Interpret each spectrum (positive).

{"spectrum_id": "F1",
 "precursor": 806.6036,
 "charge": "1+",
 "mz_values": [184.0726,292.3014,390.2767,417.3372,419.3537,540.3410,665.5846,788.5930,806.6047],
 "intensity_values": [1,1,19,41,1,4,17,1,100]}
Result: C47H85NO7P+; most likely C47H84NO7P as [M+H]+. No structure assigned. Class: Glycerophospholipids. (p = 0.99). RT = 461 s.
Annotated peaks: 806.6047: precursor | 417.3372: C27H45O3+

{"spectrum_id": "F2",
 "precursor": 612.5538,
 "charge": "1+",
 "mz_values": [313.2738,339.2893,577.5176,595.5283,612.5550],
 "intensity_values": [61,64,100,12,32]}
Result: Level 3: DG 16:0_18:1 | C37H70O5 | [M+NH4]+. RT = 480 s.
Annotated peaks: 612.5550: precursor | 595.5283: C37H71O5+ | 577.5176: C37H69O4+ | 339.2893: C21H39O3+ | 313.2738: C19H37O3+

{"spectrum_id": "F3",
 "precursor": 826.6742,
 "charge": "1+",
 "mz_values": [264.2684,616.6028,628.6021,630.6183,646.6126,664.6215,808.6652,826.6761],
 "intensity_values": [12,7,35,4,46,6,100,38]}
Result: C48H92NO9+; most likely C48H91NO9 as [M+H]+. No structure assigned. (p = 0.99). RT = 468 s.
Annotated peaks: 826.6761: precursor | 808.6652: C48H90NO8+ | 664.6215: C42H82NO4+ | 646.6126: C42H80NO3+ | 630.6183: C42H80NO2+ | 628.6021: C42H78NO2+ | 616.6028: C41H78NO2+ | 264.2684: C18H34N+

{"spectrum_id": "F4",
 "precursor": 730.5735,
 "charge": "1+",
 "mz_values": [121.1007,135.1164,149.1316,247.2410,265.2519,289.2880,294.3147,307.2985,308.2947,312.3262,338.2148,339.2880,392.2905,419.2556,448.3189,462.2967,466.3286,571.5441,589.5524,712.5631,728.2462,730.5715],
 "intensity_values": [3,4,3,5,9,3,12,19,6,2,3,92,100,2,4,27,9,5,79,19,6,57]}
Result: C41H81NO7P+; most likely C41H80NO7P as [M+H]+. No structure assigned. Class: Glycerophospholipids. (p = 0.98). RT = 468 s.
Annotated peaks: 730.5715: precursor | 712.5631: C41H79NO6P+ | 589.5524: C39H73O3+ | 571.5441: C39H71O2+ | 466.3286: C23H49NO6P+ | 462.2967: C23H45NO6P+ | 392.2905: C20H43NO4P+ | 339.2880: C21H39O3+ | 308.2947: C20H38NO+ | 307.2985: C21H39O+ | 294.3147: C20H40N+ | 265.2519: C18H33O+ | 247.2410: C18H31+ | 135.1164: C10H15+

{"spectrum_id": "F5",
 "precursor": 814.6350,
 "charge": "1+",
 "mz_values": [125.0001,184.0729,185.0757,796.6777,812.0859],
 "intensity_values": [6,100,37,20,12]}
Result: Fragments are those of a phosphatidylcholine. Mass fits PC 38:2, C46H88NO8P, as [M+H]+. Only the total of carbons and double bonds is known. RT = 466 s.
Annotated peaks: 184.0729: C5H15NO4P+ | 125.0001: C2H6O4P+

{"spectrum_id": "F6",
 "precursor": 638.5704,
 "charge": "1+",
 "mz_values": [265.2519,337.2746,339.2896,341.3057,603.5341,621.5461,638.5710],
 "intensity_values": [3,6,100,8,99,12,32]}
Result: Fragments are those of a diacylglycerol. Mass fits DG 18:1_18:1, C39H72O5, as [M+NH4]+. RT = 485 s.
Annotated peaks: 638.5710: precursor | 621.5461: C39H73O5+ | 603.5341: C39H71O4+ | 341.3057: C21H41O3+ | 339.2896: C21H39O3+ | 337.2746: C21H37O3+

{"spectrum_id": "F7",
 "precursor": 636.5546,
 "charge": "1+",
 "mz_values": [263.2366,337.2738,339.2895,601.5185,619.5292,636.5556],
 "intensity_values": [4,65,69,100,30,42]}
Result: Level 3: DG 18:1_18:2 | C39H70O5 | [M+NH4]+. Double-bond positions are not determined. RT = 462 s.
Annotated peaks: 636.5556: precursor | 619.5292: C39H71O5+ | 601.5185: C39H69O4+ | 339.2895: C21H39O3+ | 337.2738: C21H37O3+

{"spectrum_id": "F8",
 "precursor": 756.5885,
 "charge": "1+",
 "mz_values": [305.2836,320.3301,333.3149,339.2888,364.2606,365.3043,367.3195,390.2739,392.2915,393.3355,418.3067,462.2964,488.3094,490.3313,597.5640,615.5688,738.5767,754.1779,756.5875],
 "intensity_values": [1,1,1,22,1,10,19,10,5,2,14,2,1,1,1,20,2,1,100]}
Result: C43H83NO7P+; most likely C43H82NO7P as [M+H]+. No structure assigned. Class: Glycerophospholipids. (p = 0.99). RT = 472 s.
Annotated peaks: 756.5875: precursor | 738.5767: C43H81NO6P+ | 615.5688: C41H75O3+ | 490.3313: C25H49NO6P+ | 462.2964: C23H45NO6P+ | 418.3067: C22H45NO4P+ | 393.3355: C25H45O3+ | 392.2915: C20H43NO4P+ | 390.2739: C24H38O4+• | 367.3195: C23H43O3+ | 365.3043: C23H41O3+ | 364.2606: C18H39NO4P+ | 339.2888: C21H39O3+

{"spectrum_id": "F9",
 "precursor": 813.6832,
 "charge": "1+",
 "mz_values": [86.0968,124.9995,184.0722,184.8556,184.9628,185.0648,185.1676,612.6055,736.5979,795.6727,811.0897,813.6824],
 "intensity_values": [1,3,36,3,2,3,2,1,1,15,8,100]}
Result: Level 3: SM 42:2;O2 | C47H93N2O6P | [M+H]+. Sum composition; the individual chains are not resolved. RT = 468 s.
Annotated peaks: 813.6824: precursor | 795.6727: C47H92N2O5P+ | 184.0722: C5H15NO4P+ | 124.9995: C2H6O4P+

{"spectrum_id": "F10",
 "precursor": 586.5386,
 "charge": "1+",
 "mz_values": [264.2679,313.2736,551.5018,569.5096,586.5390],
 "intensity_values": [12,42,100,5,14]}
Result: Lipid: DG 16:0_16:0 (C35H68O5, [M+NH4]+). RT = 477 s.
Annotated peaks: 586.5390: precursor | 551.5018: C35H67O4+ | 313.2736: C19H37O3+ | 264.2679: C18H34N+

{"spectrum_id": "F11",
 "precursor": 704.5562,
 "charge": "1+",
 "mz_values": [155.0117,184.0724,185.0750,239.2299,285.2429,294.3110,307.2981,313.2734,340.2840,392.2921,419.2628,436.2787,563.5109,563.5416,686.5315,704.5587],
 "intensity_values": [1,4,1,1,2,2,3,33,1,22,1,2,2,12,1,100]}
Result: Composition C39H79NO7P+; not identified further. Class: Glycerophospholipids. (p = 1.00). RT = 466 s.
Annotated peaks: 704.5587: precursor | 563.5416: C37H71O3+ | 392.2921: C20H43NO4P+ | 313.2734: C19H37O3+ | 307.2981: C21H39O+ | 285.2429: C17H33O3+ | 184.0724: C5H15NO4P+

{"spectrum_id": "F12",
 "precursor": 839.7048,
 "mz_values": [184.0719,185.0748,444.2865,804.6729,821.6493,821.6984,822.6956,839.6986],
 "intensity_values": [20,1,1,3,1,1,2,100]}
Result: No annotation. RT = 469 s

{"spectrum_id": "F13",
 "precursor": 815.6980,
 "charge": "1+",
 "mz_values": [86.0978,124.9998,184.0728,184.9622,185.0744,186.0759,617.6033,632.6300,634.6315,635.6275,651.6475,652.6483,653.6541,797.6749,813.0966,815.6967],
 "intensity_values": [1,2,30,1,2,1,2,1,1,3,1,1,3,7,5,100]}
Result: [M+H]+ of SM 42:1;O2, C47H95N2O6P (rule-based lipid annotation). RT = 483 s.
Annotated peaks: 815.6967: precursor | 653.6541: C41H85N2O3+ | 617.6033: C45H77+ | 184.0728: C5H15NO4P+ | 124.9998: C2H6O4P+

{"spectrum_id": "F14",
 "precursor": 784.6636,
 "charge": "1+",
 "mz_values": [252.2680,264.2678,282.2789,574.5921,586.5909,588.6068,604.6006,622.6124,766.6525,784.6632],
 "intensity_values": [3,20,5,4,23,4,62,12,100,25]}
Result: C46H90NO8+; most likely C46H89NO8 as [M+H]+. No structure assigned. Class: Sphingolipids. (p = 1.00). RT = 475 s.
Annotated peaks: 784.6632: precursor | 766.6525: C46H88NO7+ | 622.6124: C40H80NO3+ | 604.6006: C40H78NO2+ | 588.6068: C40H78NO+ | 586.5909: C40H76NO+ | 574.5921: C39H76NO+ | 282.2789: C18H36NO+ | 264.2678: C18H34N+

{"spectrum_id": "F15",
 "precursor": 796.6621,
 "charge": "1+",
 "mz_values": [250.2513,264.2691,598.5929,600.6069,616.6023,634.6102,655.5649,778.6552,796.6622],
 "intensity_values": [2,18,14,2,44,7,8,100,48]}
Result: C47H90NO8+; most likely C47H89NO8 as [M+H]+. No structure assigned. Class: Sphingolipids. (p = 1.00). RT = 460 s.
Annotated peaks: 796.6622: precursor | 778.6552: C47H88NO7+ | 634.6102: C41H80NO3+ | 616.6023: C41H78NO2+ | 598.5929: C41H76NO+ | 264.2691: C18H34N+

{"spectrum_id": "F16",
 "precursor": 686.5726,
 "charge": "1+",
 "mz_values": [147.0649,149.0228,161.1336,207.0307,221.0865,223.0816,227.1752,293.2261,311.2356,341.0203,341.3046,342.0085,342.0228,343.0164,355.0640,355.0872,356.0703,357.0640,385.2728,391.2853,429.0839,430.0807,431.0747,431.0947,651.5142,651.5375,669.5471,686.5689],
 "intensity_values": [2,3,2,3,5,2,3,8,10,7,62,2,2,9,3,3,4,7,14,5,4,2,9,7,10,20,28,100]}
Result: diacylglycerol; DG 18:0_22:6; C43H72O5; [M+NH4]+. Double-bond positions are not determined. RT = 483 s.
Annotated peaks: 686.5689: precursor | 669.5471: C43H73O5+ | 651.5375: C43H71O4+ | 391.2853: C24H39O4+ | 385.2728: C25H37O3+ | 341.3046: C21H41O3+ | 311.2356: C22H31O+ | 293.2261: C22H29+ | 149.0228: C8H5O3+

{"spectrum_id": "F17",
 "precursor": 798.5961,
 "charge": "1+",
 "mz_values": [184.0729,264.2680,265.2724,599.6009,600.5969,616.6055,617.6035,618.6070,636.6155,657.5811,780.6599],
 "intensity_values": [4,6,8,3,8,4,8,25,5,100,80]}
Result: phosphatidylethanolamine; PE 40:3; C45H84NO8P; [M+H]+. RT = 461 s.
Annotated peaks: 657.5811: C43H77O4+ | 264.2680: C18H34N+

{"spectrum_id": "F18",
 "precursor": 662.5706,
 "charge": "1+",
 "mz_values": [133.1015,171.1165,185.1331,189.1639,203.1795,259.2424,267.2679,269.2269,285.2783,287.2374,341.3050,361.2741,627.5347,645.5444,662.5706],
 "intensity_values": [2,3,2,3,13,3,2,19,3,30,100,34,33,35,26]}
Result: diacylglycerol; DG 18:0_20:4; C41H72O5; [M+NH4]+. Double-bond positions are not determined. RT = 485 s.
Annotated peaks: 662.5706: precursor | 645.5444: C41H73O5+ | 627.5347: C41H71O4+ | 361.2741: C23H37O3+ | 341.3050: C21H41O3+ | 287.2374: C20H31O+ | 269.2269: C20H29+ | 203.1795: C15H23+

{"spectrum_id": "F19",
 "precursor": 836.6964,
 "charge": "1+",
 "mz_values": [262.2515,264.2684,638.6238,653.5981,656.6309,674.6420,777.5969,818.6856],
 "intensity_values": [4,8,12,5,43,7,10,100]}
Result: C50H94NO8+; most likely C50H93NO8 as [M+H]+. No structure assigned. Class: Sphingolipids. (p = 0.98). RT = 484 s.
Annotated peaks: 818.6856: C50H92NO7+ | 674.6420: C44H84NO3+ | 638.6238: C44H80NO+ | 264.2684: C18H34N+ | 262.2515: C18H32N+

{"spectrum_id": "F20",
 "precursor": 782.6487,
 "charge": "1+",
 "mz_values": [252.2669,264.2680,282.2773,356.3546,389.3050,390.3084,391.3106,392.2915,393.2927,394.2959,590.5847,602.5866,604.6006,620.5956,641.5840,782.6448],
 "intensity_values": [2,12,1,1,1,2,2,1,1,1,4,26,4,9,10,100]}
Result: [M+H]+ of HexCer 18:1;O2/22:1, C46H87NO8 (rule-based lipid annotation). Double-bond positions are not determined. RT = 468 s.
Annotated peaks: 782.6448: precursor | 641.5840: C43H77O3+ | 620.5956: C40H78NO3+ | 604.6006: C40H78NO2+ | 602.5866: C40H76NO2+ | 590.5847: C39H76NO2+ | 389.3050: C25H41O3+ | 264.2680: C18H34N+ | 252.2669: C17H34N+

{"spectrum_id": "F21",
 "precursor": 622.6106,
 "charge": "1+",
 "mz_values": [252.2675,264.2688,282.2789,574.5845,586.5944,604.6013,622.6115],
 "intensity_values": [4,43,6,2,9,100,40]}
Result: Cer 18:1;O2/22:0, C40H79NO3, [M+H]+; ceramide by its class-specific fragments. Double-bond positions are not determined. RT = 477 s.
Annotated peaks: 622.6115: precursor | 604.6013: C40H78NO2+ | 586.5944: C40H76NO+ | 282.2789: C18H36NO+ | 264.2688: C18H34N+ | 252.2675: C17H34N+

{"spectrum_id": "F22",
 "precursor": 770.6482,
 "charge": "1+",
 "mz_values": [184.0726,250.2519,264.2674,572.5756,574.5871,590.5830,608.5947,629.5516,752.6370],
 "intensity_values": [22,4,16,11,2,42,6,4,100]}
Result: C45H88NO8+; most likely C45H87NO8 as [M+H]+. No structure assigned. Class: Sphingolipids. (p = 0.99). RT = 463 s.
Annotated peaks: 752.6370: C45H86NO7+ | 608.5947: C39H78NO3+ | 590.5830: C39H76NO2+ | 572.5756: C39H74NO+ | 264.2674: C18H34N+ | 184.0726: C9H12O4+•

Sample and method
Species: Mus musculus
Treatment: high-fat diet plus streptozotocin
Material: sciatic nerve
Strain: C57BL/6
Time: 24 weeks of age
Study: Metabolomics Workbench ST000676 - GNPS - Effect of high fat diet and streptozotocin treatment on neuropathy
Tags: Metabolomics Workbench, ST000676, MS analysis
